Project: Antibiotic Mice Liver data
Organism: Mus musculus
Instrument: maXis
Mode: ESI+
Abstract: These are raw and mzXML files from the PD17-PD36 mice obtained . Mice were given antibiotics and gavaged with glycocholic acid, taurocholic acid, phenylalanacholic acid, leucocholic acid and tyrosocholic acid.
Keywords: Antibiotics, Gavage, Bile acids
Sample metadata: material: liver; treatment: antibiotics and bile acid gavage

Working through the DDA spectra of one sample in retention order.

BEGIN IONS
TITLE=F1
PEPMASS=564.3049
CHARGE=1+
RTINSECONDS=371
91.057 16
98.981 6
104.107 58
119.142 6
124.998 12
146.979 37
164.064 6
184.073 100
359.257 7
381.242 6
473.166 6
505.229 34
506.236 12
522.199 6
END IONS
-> Ion formula C28H48NNaO7P+; adduct and structure open. Likely class: Glycerophospholipids.
Fragment ions: 104.107 C5H14NO+; 381.242 C25H33O3+; 505.229 C25H39NaO7P+ (loss of C3H9N); 506.236 C25H40NaO7P+•

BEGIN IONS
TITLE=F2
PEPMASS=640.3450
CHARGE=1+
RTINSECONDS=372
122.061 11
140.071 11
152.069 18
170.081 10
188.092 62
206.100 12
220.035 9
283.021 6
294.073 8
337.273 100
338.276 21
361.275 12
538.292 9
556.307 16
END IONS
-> Likely formula C29H54NO12P ([M+H]+, ion C29H55NO12P+). Likely class: Glycerophospholipids.
Possible structures for C29H54NO12P [M+H]+ (probability): CCCCCC=CCC=CCCCCCCCC(=O)OCC(O)COP(=O)(O)OCCNCC1(O)OCC(O)C(O)C1O: 44%; CCCCCC=CCC=CCCCCCCCC(=O)OC(CO)COP(=O)(O)OCCNCC1(O)OCC(O)C(O)C1O: 27%; Hexosyl LPE 18:2, CCCCCC=CCC=CCCCCCCCC(=O)OC(CO)COP(=O)(O)OCCNC1OC(CO)C(O)C(O)C1O: 6%; other: 23%
Fragment ions: 122.061 C7H8NO+; 140.071 C7H10NO2+; 152.069 C8H10NO2+; 170.081 C8H12NO3+; 188.092 C8H14NO4+; 206.100 C8H16NO5+; 220.035 C7H11NO5P+; 294.073 C10H17NO7P+; 337.273 C21H37O3+; 538.292 C28H45NO7P+

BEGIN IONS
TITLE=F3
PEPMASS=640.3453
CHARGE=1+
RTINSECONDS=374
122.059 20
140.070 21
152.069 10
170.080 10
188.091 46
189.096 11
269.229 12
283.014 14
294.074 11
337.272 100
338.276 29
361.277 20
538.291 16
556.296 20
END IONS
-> Likely formula C29H54NO12P ([M+H]+, ion C29H55NO12P+). Likely class: Glycerophospholipids.
Possible structures for C29H54NO12P [M+H]+ (probability): CCCCCC=CCC=CCCCCCCCC(=O)OCC(O)COP(=O)(O)OCCNCC1(O)OCC(O)C(O)C1O: 44%; CCCCCC=CCC=CCCCCCCCC(=O)OC(CO)COP(=O)(O)OCCNCC1(O)OCC(O)C(O)C1O: 27%; Hexosyl LPE 18:2, CCCCCC=CCC=CCCCCCCCC(=O)OC(CO)COP(=O)(O)OCCNC1OC(CO)C(O)C(O)C1O: 6%; other: 23%
Fragment ions: 122.059 C7H8NO+; 140.070 C7H10NO2+; 152.069 C8H10NO2+; 170.080 C8H12NO3+; 188.091 C8H14NO4+; 283.014 C15H8O4P+; 337.272 C21H37O3+; 361.277 C26H35N+•; 538.291 C28H45NO7P+

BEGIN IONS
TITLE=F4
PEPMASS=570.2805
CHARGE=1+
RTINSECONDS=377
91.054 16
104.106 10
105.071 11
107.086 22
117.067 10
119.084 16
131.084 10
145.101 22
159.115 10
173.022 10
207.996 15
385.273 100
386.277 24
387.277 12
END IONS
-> Tentative: LPS 22:6 (C28H44NO9P, [M+H]+). Double-bond position and branching are not determined. Compound class: lysophosphatidylserine.
Fragment ions: 91.054 C7H7+; 107.086 C8H11+; 119.084 C9H11+; 145.101 C11H13+; 385.273 C25H37O3+

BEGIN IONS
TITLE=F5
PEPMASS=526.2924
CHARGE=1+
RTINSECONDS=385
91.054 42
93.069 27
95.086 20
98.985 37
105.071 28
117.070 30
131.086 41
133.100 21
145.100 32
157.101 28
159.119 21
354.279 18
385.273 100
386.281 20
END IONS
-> Ion formula C27H45NO7P+; adduct and structure open. Likely class: Glycerophospholipids.
Fragment ions: 91.054 C7H7+; 93.069 C7H9+; 95.086 C7H11+; 105.071 C8H9+; 117.070 C9H9+; 131.086 C10H11+; 133.100 C10H13+; 145.100 C11H13+; 157.101 C12H13+; 354.279 C24H36NO+; 385.273 C25H37O3+; 386.281 C21H41NO3P+

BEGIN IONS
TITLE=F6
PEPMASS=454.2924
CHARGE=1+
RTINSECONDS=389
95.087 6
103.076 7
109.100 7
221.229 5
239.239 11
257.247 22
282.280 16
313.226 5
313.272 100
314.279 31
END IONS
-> Level 3: LPE 16:0 | C21H44NO7P | [M+H]+. The spectrum gives chain length, not branching or attachment site.
Fragment ions: 103.076 C5H11O2+; 257.247 C16H33O2+; 313.272 C19H37O3+

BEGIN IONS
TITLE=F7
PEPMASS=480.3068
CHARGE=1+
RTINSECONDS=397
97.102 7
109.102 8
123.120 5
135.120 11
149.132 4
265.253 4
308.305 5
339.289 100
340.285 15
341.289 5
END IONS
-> LPE 18:1, C23H46NO7P, [M+H]+; lysophosphatidylethanolamine by its class-specific fragments. The chain is known only by its carbons and double bonds.
Fragment ions: 109.102 C8H13+; 149.132 C11H17+; 265.253 C18H33O+; 339.289 C21H39O3+; 340.285 C20H38NO3+

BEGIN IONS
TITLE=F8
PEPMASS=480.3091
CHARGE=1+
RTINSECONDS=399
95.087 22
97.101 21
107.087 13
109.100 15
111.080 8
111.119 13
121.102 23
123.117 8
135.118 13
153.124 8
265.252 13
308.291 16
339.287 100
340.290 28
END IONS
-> Fragments are those of a lysophosphatidylethanolamine. Mass fits LPE 18:1, C23H46NO7P, as [M+H]+. Double-bond position and branching are not determined.
Fragment ions: 97.101 C7H13+; 109.100 C8H13+; 111.080 C7H11O+; 123.117 C9H15+; 265.252 C18H33O+; 339.287 C21H39O3+

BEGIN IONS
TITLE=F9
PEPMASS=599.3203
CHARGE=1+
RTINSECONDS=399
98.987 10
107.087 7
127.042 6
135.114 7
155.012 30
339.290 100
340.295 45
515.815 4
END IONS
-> Likely formula C27H51O12P ([M+H]+, ion C27H52O12P+). Likely class: Glycerophospholipids.
Fragment ions: 339.290 C21H39O3+

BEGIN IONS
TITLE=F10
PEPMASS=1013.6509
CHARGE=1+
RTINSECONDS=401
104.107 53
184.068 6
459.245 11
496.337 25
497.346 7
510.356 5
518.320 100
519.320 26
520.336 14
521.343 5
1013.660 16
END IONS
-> Ion formula C48H100N2NaO14P2+; adduct and structure open. Likely class: Glycerophospholipids.
Fragment ions: 104.107 C5H14NO+; 1013.660 precursor

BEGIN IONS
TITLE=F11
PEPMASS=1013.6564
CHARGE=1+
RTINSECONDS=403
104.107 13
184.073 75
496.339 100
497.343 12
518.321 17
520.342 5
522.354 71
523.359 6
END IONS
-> Ion formula C48H100N2NaO14P2+; adduct and structure open. Likely class: Glycerophospholipids.
Fragment ions: 104.107 C5H14NO+

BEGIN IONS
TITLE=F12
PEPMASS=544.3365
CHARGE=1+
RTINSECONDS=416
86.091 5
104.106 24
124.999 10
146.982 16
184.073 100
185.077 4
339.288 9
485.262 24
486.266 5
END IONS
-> Ion formula C26H52NNaO7P+; adduct and structure open. Likely class: Glycerophospholipids.
Fragment ions: 104.106 C5H14NO+; 146.982 C2H5NaO4P+; 339.288 C21H39O3+; 485.262 C23H43NaO7P+ (loss of C3H9N)

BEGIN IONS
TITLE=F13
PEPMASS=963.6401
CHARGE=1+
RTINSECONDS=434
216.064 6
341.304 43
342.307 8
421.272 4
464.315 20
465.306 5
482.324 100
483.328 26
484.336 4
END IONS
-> Ion formula C46H97N2O14P2+; adduct and structure open. Likely class: Glycerophospholipids.
Fragment ions: 216.064 C12H10NO3+; 341.304 C21H41O3+; 484.336 C23H51NO7P+

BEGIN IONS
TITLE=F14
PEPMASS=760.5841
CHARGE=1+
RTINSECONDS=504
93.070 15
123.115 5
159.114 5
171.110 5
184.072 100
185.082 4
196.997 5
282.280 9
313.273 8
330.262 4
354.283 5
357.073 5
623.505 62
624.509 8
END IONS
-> Level 3: PC 34:1 | C42H82NO8P | [M+H]+. Sum composition; the individual chains are not resolved.
Fragment ions: 93.070 C7H9+; 184.072 C5H15NO4P+; 282.280 C18H36NO+; 313.273 C19H37O3+; 330.262 C18H36NO4+; 623.505 C41H67O4+

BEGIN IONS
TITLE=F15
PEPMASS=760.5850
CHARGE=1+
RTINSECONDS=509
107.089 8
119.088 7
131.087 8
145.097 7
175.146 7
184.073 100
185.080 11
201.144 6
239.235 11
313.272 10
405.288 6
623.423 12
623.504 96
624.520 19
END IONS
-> Fragments are those of a phosphatidylcholine. Mass fits PC 34:1, C42H82NO8P, as [M+H]+. Sum composition; the individual chains are not resolved.
Fragment ions: 184.073 C5H15NO4P+; 185.080 C9H13O4+; 239.235 C16H31O+; 313.272 C19H37O3+; 623.504 C41H67O4+

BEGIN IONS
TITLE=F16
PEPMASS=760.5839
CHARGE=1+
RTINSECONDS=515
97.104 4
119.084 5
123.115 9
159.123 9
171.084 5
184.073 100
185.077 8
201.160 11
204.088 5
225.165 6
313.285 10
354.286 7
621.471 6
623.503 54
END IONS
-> Fragments are those of a phosphatidylcholine. Mass fits PC 34:1, C42H82NO8P, as [M+H]+.
Fragment ions: 184.073 C5H15NO4P+

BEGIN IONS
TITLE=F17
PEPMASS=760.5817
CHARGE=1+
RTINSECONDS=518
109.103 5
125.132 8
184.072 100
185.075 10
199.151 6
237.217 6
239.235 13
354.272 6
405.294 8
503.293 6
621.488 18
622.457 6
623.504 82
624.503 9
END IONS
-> Fragments are those of a phosphatidylcholine. Mass fits PC 34:1, C42H82NO8P, as [M+H]+. Sum composition; the individual chains are not resolved.
Fragment ions: 125.132 C9H17+; 184.072 C5H15NO4P+; 621.488 C34H70O7P+; 623.504 C41H67O4+

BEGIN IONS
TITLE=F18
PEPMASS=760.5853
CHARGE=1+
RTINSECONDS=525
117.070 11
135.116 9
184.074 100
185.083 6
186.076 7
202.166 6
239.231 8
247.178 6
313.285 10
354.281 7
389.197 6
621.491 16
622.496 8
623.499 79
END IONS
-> PC 34:1, C42H82NO8P, [M+H]+; phosphatidylcholine by its class-specific fragments. Only the total of carbons and double bonds is known.
Fragment ions: 117.070 C9H9+; 135.116 C10H15+

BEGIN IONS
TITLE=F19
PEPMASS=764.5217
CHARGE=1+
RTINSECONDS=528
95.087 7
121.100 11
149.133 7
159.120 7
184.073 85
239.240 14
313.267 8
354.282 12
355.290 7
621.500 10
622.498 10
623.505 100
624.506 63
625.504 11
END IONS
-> Ion formula C43H75NO8P+; adduct and structure open. Likely class: Glycerophospholipids.
Fragment ions: 121.100 C9H13+; 149.133 C11H17+; 184.073 C5H15NO4P+; 621.500 C38H70O4P+; 623.505 C41H67O4+

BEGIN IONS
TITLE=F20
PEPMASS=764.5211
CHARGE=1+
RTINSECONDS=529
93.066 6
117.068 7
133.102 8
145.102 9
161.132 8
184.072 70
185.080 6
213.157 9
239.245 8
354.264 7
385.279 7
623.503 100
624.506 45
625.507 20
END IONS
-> Ion formula C43H75NO8P+; adduct and structure open. Likely class: Glycerophospholipids.
Fragment ions: 133.102 C10H13+; 161.132 C12H17+; 184.072 C5H15NO4P+; 185.080 C9H13O4+; 354.264 C20H36NO4+; 623.503 C41H67O4+

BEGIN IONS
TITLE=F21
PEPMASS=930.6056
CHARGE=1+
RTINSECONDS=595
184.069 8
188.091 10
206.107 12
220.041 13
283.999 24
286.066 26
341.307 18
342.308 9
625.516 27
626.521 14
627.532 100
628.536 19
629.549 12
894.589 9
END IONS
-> Likely formula C49H88NO13P ([M+H]+, ion C49H89NO13P+). Likely class: Glycerophospholipids.
Possible structures for C49H88NO13P [M+H]+ (probability): CCCCCC=CCC=CCC=CCC=CCCCC(=O)OC(COC(=O)CCCCCCCCCCCCCCCCC)COP(=O)(O)OCCNCC1(O)OCC(O)C(O)C1O: 25%; other: 75%
Fragment ions: 188.091 C8H14NO4+; 283.999 C3H11NO12P+; 286.066 C8H17NO8P+; 341.307 C24H39N+•; 626.521 C37H73NO4P+; 627.532 C41H71O4+; 629.549 C41H73O4+
